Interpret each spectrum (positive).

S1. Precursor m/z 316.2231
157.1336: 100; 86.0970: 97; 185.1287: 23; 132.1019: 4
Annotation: C15H30N3O4+; most likely C15H29N3O4 as [M+H]+. No structure assigned. Estimated probability 1.00. It comes off at 4.1 min.
Peak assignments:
86.0970 C5H12N+
132.1019 C6H14NO2+
157.1336 C8H17N2O+
185.1287 C9H17N2O2+
Candidates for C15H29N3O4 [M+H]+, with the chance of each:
Ala-Ile-Ile, CCC(C)C(NC(=O)C(NC(=O)C(C)N)C(C)CC)C(=O)O (0.08)
Ala-Ile-Leu, CCC(C)C(NC(=O)C(C)N)C(=O)NC(CC(C)C)C(=O)O (0.06)
Ala-Leu-Ile, CCC(C)C(NC(=O)C(CC(C)C)NC(=O)C(C)N)C(=O)O (0.05)
Ala-Leu-Leu, CC(C)CC(NC(=O)C(CC(C)C)NC(=O)C(C)N)C(=O)O (0.03)
something else (0.78)

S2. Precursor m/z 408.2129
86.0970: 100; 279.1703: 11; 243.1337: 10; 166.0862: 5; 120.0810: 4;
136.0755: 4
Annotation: C20H30N3O6+; most likely C20H29N3O6 as [M+H]+. No structure assigned. Likely class: Carboxylic acids and derivatives. Estimated probability 1.00. It comes off at 4.8 min.
Peak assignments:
86.0970 C5H12N+
120.0810 C8H10N+
166.0862 C9H12NO2+
243.1337 C11H19N2O4+
279.1703 C15H23N2O3+
Candidates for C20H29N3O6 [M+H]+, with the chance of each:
CC(C)CC(NC(=O)CCC(N)C(=O)O)C(=O)NC(Cc1ccccc1)C(=O)O (in silico) (0.20)
CCC(C)C(NC(=O)CCC(N)C(=O)O)C(=O)NC(Cc1ccccc1)C(=O)O (0.12)
something else (0.68)

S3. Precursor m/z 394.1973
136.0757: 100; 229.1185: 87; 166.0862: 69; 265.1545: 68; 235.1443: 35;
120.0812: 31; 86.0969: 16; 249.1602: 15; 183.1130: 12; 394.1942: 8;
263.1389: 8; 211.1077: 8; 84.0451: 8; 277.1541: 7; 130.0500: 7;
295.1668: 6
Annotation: C19H28N3O6+; most likely C19H27N3O6 as [M+H]+. No structure assigned. Estimated probability 0.99. It comes off at 4.2 min.
Peak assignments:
84.0451 C4H6NO+
86.0969 C5H12N+
120.0812 C8H10N+
130.0500 C5H8NO3+
136.0757 C8H10NO+
166.0862 C9H12NO2+
183.1130 C9H15N2O2+
211.1077 C10H15N2O3+
229.1185 C10H17N2O4+
235.1443 C13H19N2O2+
249.1602 C14H21N2O2+
263.1389 C14H19N2O3+
265.1545 C14H21N2O3+
277.1541 C15H21N2O3+
394.1942 C19H28N3O6+ precursor
Candidates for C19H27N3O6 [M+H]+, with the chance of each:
CC(C)C(NC(=O)CCC(N)C(=O)O)C(=O)NC(Cc1ccccc1)C(=O)O (in silico) (0.12)
something else (0.88)

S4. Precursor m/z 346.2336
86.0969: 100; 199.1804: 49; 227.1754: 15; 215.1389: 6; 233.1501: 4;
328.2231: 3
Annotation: C16H32N3O5+; most likely C16H31N3O5 as [M+H]+. No structure assigned. Likely class: Polypeptides. Estimated probability 1.00. It comes off at 3.0 min.
Peak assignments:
86.0969 C5H12N+
199.1804 C11H23N2O+
215.1389 C10H19N2O3+
227.1754 C12H23N2O2+
233.1501 C10H21N2O4+

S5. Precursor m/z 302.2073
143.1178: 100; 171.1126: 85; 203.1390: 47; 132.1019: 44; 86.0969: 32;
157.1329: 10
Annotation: C14H28N3O4+; most likely C14H27N3O4 as [M+H]+. No structure assigned. Estimated probability 1.00. It comes off at 3.6 min.
Peak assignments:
86.0969 C5H12N+
132.1019 C6H14NO2+
143.1178 C7H15N2O+
157.1329 C8H17N2O+
171.1126 C8H15N2O2+
203.1390 C9H19N2O3+
Candidates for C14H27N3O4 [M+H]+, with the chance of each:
Val-Ala-Ile, CCC(C)C(NC(=O)C(C)NC(=O)C(N)C(C)C)C(=O)O (0.12)
Val-Ala-Leu, CC(C)CC(NC(=O)C(C)NC(=O)C(N)C(C)C)C(=O)O (0.09)
something else (0.79)

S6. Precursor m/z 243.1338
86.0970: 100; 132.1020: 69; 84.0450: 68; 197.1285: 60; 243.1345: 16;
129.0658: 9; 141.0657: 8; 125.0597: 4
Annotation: C11H19N2O4+; most likely C11H18N2O4 as [M+H]+. No structure assigned. Estimated probability 0.82. It comes off at 3.7 min.
Peak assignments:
84.0450 C4H6NO+
86.0970 C5H12N+
125.0597 C7H9O2+
129.0658 C5H9N2O2+
132.1020 C6H14NO2+
141.0657 C6H9N2O2+
197.1285 C10H17N2O2+
243.1345 C11H19N2O4+ precursor
Candidates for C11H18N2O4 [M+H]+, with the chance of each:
3-(5-butan-2-yl-3,6-dioxopiperazin-2-yl)propanoic acid, CCC(C)C1NC(=O)C(CCC(=O)O)NC1=O (0.04)
PyroglutamylIsoleucine, CCC(C)C(NC(=O)C1CCC(=O)N1)C(=O)O (0.04)
Pyroglutamylleucine, CC(C)CC(NC(=O)C1CCC(=O)N1)C(=O)O (0.04)
something else (0.88)

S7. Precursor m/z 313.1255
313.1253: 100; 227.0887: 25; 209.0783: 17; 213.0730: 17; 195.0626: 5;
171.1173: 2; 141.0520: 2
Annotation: C13H22NaO7+; most likely C13H22O7 as [M+Na]+. No structure assigned. Estimated probability 0.99. It comes off at 5.7 min.
Peak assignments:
141.0520 C5H10NaO3+
171.1173 C13H15+
195.0626 C8H12NaO4+
209.0783 C9H14NaO4+
213.0730 C8H14NaO5+
227.0887 C9H16NaO5+
313.1253 C13H22NaO7+ precursor
Candidates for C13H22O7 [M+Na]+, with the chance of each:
COC(=O)CC(C)OC(=O)CC(C)OC(=O)CC(C)O (0.13)
something else (0.87)

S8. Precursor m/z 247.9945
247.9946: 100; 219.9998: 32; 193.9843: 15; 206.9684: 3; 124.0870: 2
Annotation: Tentative composition C10H6N3OS2+. Another ion of the same compound would help confirm this. Estimated probability 0.67. It comes off at 5.4 min.
Peak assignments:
193.9843 C7H4N3S2+
219.9998 C9H6N3S2+
247.9946 C10H6N3OS2+ precursor

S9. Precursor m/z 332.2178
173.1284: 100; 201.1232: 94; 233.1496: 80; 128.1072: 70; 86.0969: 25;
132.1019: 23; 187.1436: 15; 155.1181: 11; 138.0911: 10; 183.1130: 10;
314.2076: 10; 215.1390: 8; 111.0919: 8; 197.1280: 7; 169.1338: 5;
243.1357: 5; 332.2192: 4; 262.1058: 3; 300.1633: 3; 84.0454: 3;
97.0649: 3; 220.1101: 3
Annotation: C15H30N3O5+; most likely C15H29N3O5 as [M+H]+. No structure assigned. Estimated probability 1.00. It comes off at 3.7 min.
Peak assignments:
86.0969 C5H12N+
111.0919 C6H11N2+
128.1072 C7H14NO+
132.1019 C6H14NO2+
138.0911 C8H12NO+
155.1181 C8H15N2O+
169.1338 C9H17N2O+
173.1284 C8H17N2O2+
183.1130 C9H15N2O2+
187.1436 C9H19N2O2+
197.1280 C10H17N2O2+
201.1232 C9H17N2O3+
215.1390 C10H19N2O3+
233.1496 C10H21N2O4+
314.2076 C15H28N3O4+
332.2192 C15H30N3O5+ precursor
Candidates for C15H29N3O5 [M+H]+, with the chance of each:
Val-Thr-Ile, CCC(C)C(NC(=O)C(NC(=O)C(N)C(C)C)C(C)O)C(=O)O (0.08)
Val-Thr-Leu, CC(C)CC(NC(=O)C(NC(=O)C(N)C(C)C)C(C)O)C(=O)O (0.06)
something else (0.86)

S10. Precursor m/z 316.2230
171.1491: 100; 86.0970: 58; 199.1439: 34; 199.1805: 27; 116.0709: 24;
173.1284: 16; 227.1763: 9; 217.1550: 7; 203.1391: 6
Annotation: C15H30N3O4+; most likely C15H29N3O4 as [M+H]+. No structure assigned. Estimated probability 0.99. It comes off at 3.1 min.
Peak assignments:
86.0970 C5H12N+
116.0709 C5H10NO2+
171.1491 C9H19N2O+
173.1284 C8H17N2O2+
199.1439 C10H19N2O2+
199.1805 C11H23N2O+
203.1391 C9H19N2O3+
217.1550 C10H21N2O3+
227.1763 C12H23N2O2+

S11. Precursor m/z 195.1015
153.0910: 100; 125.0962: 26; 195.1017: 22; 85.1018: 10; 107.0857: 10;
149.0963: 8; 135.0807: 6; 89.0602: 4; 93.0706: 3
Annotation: Composition C11H15O3+; not identified further. Estimated probability 1.00. It comes off at 5.6 min.
Peak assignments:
107.0857 C8H11+
125.0962 C8H13O+
135.0807 C9H11O+
149.0963 C10H13O+
153.0910 C9H13O2+
195.1017 C11H15O3+ precursor

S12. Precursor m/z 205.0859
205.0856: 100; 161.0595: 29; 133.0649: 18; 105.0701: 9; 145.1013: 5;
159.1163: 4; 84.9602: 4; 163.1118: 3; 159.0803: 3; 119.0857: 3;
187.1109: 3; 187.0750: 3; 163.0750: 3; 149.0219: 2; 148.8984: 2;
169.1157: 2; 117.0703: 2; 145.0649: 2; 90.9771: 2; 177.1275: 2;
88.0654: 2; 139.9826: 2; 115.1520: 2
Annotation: Composition C12H13O3+; not identified further. Estimated probability 1.00. It comes off at 4.0 min.
Peak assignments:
105.0701 C8H9+
117.0703 C9H9+
119.0857 C9H11+
133.0649 C9H9O+
145.0649 C10H9O+
159.0803 C11H11O+
161.0595 C10H9O2+
163.0750 C10H11O2+
187.0750 C12H11O2+
205.0856 C12H13O3+ precursor

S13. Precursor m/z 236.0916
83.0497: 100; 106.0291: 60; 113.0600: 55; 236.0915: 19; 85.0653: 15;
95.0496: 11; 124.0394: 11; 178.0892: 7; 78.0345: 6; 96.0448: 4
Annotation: Composition C12H14NO4+; not identified further. Estimated probability 0.99. It comes off at 5.2 min.
Peak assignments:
78.0345 C5H4N+
83.0497 C5H7O+
85.0653 C5H9O+
95.0496 C6H7O+
106.0291 C6H4NO+
113.0600 C6H9O2+
124.0394 C6H6NO2+
236.0915 C12H14NO4+ precursor

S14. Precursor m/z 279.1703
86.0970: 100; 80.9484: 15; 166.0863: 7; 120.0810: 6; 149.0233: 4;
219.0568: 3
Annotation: C15H23N2O3+; most likely C15H22N2O3 as [M+H]+. No structure assigned. Estimated probability 0.99. It comes off at 4.1 min.
Peak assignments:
86.0970 C5H12N+
120.0810 C8H10N+
166.0863 C9H12NO2+
Candidates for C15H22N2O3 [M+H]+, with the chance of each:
H-Leu-Phe-OH, CC(C)CC(N)C(=O)NC(Cc1ccccc1)C(=O)O (0.21)
H-Ile-Phe, CCC(C)C(N)C(=O)NC(Cc1ccccc1)C(=O)O (0.12)
something else (0.67)

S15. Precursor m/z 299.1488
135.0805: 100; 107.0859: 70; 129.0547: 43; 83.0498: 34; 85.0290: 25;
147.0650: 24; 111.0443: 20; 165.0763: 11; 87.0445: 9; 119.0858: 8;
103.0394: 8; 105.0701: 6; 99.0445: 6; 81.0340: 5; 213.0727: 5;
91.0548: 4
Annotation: C15H23O6+; most likely C15H22O6 as [M+H]+. No structure assigned. Estimated probability 0.95. It comes off at 5.0 min.
Peak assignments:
81.0340 C5H5O+
83.0498 C5H7O+
85.0290 C4H5O2+
87.0445 C4H7O2+
91.0548 C7H7+
99.0445 C5H7O2+
103.0394 C4H7O3+
105.0701 C8H9+
107.0859 C8H11+
111.0443 C6H7O2+
119.0858 C9H11+
129.0547 C6H9O3+
135.0805 C9H11O+
147.0650 C6H11O4+
165.0763 C6H13O5+
Candidates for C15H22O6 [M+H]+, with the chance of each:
Cc1ccc(C2OCC(O)C(C(O)C(O)CO)O2)cc1C (0.14)
Cc1ccc(C2OC(CO)C(O)C(C(O)CO)O2)cc1C (0.11)
Cc1ccc(C2OCC(O)C(C(O)C(O)CO)O2)c(C)c1 (0.05)
something else (0.70)

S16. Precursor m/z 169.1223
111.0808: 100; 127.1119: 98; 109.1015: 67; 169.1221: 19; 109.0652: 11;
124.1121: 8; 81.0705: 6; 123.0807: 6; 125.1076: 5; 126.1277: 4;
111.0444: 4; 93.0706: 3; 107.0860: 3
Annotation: Composition C10H17O2+; not identified further. Estimated probability 1.00. It comes off at 4.6 min.
Peak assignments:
81.0705 C6H9+
109.0652 C7H9O+
109.1015 C8H13+
111.0808 C7H11O+
123.0807 C8H11O+
127.1119 C8H15O+
169.1221 C10H17O2+ precursor

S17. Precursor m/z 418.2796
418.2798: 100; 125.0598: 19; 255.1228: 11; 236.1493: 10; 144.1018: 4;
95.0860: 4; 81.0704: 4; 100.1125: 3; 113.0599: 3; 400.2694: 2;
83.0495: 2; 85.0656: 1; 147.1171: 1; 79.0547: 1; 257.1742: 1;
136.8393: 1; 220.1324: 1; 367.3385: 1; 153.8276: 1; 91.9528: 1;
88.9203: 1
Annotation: Tentative composition C21H40NO7+. Estimated probability 0.75. It comes off at 6.1 min.
Peak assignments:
79.0547 C6H7+
81.0704 C6H9+
83.0495 C5H7O+
85.0656 C5H9O+
95.0860 C7H11+
100.1125 C6H14N+
113.0599 C6H9O2+
125.0598 C7H9O2+
144.1018 C7H14NO2+
147.1171 C11H15+
236.1493 C10H22NO5+
257.1742 C14H25O4+
400.2694 C21H38NO6+
418.2798 C21H40NO7+ precursor

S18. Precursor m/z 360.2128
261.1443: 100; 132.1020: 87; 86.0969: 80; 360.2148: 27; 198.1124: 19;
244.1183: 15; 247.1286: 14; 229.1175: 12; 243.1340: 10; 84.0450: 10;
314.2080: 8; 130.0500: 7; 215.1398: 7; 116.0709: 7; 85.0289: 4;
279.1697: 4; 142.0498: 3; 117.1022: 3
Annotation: C16H30N3O6+; most likely C16H29N3O6 as [M+H]+. No structure assigned. Likely class: Carboxylic acids and derivatives. Estimated probability 0.94. It comes off at 3.5 min.
Peak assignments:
84.0450 C4H6NO+
85.0289 C4H5O2+
86.0969 C5H12N+
116.0709 C5H10NO2+
130.0500 C5H8NO3+
132.1020 C6H14NO2+
198.1124 C10H16NO3+
215.1398 C10H19N2O3+
243.1340 C11H19N2O4+
244.1183 C11H18NO5+
247.1286 C10H19N2O5+
261.1443 C11H21N2O5+
314.2080 C15H28N3O4+
360.2148 C16H30N3O6+ precursor

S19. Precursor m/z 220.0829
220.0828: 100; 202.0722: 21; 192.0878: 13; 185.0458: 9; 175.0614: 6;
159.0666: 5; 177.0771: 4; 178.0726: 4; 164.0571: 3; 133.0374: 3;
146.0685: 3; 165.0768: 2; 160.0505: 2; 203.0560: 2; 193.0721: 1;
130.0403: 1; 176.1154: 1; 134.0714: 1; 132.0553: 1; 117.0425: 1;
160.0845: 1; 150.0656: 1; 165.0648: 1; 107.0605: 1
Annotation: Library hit: CCC(=O)c1cnc2[nH]c(N)nc(=O)c2n1; C9H9N5O2; [M+H]+. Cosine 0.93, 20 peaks. It comes off at 3.2 min.
Peak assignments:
107.0605 C6H7N2+
130.0403 C7H4N3+
132.0553 C7H6N3+
134.0714 C7H8N3+
150.0656 C7H8N3O+
159.0666 C8H7N4+
160.0505 C8H6N3O+
164.0571 C6H6N5O+
165.0768 C7H9N4O+
175.0614 C8H7N4O+
177.0771 C8H9N4O+
178.0726 C7H8N5O+
185.0458 C9H5N4O+
192.0878 C8H10N5O+
193.0721 C8H9N4O2+
202.0722 C9H8N5O+
203.0560 C9H7N4O2+
220.0828 C9H10N5O2+ precursor

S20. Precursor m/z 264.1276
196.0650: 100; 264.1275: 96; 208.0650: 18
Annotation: C12H18N5S+; most likely C12H17N5S as [M+H]+. No structure assigned. Estimated probability 0.98. It comes off at 5.9 min.
Peak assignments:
196.0650 C7H10N5S+
208.0650 C8H10N5S+
264.1275 C12H18N5S+ precursor
Candidates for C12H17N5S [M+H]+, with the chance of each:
CSc1nc(NCC=C(C)C)c2ncn(C)c2n1 (0.50)
CSc1nc(NCC=C(C)C)c2c(ncn2C)n1 (0.09)
CSc1nc(NCC=C(C)C)c2n[nH]c(C)c2n1 (0.03)
something else (0.38)

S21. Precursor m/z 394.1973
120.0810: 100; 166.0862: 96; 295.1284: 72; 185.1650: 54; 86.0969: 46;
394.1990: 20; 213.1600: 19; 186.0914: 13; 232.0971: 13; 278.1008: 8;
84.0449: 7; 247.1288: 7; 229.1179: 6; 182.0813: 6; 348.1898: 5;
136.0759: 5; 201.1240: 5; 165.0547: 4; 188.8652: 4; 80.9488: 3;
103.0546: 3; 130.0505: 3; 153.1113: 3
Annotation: C19H28N3O6+; most likely C19H27N3O6 as [M+H]+. No structure assigned. Estimated probability 1.00. It comes off at 3.8 min.
Peak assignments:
84.0449 C4H6NO+
86.0969 C5H12N+
120.0810 C8H10N+
136.0759 C8H10NO+
165.0547 C9H9O3+
166.0862 C9H12NO2+
182.0813 C9H12NO3+
185.1650 C10H21N2O+
186.0914 C12H12NO+
201.1240 C9H17N2O3+
213.1600 C11H21N2O2+
229.1179 C10H17N2O4+
232.0971 C13H14NO3+
247.1288 C10H19N2O5+
295.1284 C14H19N2O5+
394.1990 C19H28N3O6+ precursor

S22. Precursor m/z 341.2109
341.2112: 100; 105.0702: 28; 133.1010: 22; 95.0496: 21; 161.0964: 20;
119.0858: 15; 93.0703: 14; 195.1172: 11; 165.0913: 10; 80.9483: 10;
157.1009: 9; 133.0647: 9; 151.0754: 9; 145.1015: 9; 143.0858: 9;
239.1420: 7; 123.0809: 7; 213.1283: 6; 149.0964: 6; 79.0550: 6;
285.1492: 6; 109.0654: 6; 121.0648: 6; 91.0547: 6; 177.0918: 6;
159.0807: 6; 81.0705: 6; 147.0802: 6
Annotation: Composition C22H29O3+; not identified further. Estimated probability 1.00. It comes off at 6.0 min.
Peak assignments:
79.0550 C6H7+
81.0705 C6H9+
91.0547 C7H7+
93.0703 C7H9+
95.0496 C6H7O+
105.0702 C8H9+
109.0654 C7H9O+
119.0858 C9H11+
121.0648 C8H9O+
123.0809 C8H11O+
133.0647 C9H9O+
133.1010 C10H13+
143.0858 C11H11+
145.1015 C11H13+
147.0802 C10H11O+
149.0964 C10H13O+
151.0754 C9H11O2+
157.1009 C12H13+
159.0807 C11H11O+
161.0964 C11H13O+
165.0913 C10H13O2+
177.0918 C11H13O2+
195.1172 C15H15+
213.1283 C15H17O+
285.1492 C18H21O3+
341.2112 C22H29O3+ precursor

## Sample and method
Source given for the study: environmental samples
Mass spectrometer: Q Exactive
Preparation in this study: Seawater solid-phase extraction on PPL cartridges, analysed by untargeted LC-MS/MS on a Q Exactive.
Extract: PPL solid-phase extraction
Material: coastal sea water DOM
Study: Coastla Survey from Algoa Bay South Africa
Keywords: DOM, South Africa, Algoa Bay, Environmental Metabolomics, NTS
